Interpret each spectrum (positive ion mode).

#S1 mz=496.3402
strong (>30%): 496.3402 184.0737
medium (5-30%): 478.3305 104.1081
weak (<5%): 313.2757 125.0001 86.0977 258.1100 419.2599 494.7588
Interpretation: Level 3: LPC 16:0 | C24H50NO7P | [M+H]+. Branching and the place of the chain on the backbone are not determined. Observed at 1.5 min.
Fragment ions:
- 125.0001 = C2H6O4P+
- 184.0737 = C5H15NO4P+
- 478.3305 = C24H49NO6P+
- 496.3402 = precursor

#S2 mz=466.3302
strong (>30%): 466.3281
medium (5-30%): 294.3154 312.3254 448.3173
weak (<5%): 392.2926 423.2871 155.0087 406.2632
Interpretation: C23H49NO6P+; most likely C23H48NO6P as [M+H]+. No structure assigned. Observed at 2.9 min.
Fragment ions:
- 294.3154 = C20H40N+
- 312.3254 = C20H42NO+
- 392.2926 = C20H43NO4P+
- 423.2871 = C21H44O6P+
- 448.3173 = C23H47NO5P+
- 466.3281 = precursor

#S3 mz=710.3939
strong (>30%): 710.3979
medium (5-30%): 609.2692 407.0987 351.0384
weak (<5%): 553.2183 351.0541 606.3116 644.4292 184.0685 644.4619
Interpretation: Unassigned. Observed at 3.4 min.

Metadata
Source: Homo sapiens
Study design: Glioblastoma stem-like cells (GSC 8-11) were transduced with lentiviral shRNA against ACADM (two hairpins) or a scrambled control to see how lipid levels change when ACADM is knocked down. Each sample was split into four replicates for lipidomics.
Genotype: ACADM knockdown (shACADM6)
Strain: GSC 8-11
Material: cultured cells
Dataset: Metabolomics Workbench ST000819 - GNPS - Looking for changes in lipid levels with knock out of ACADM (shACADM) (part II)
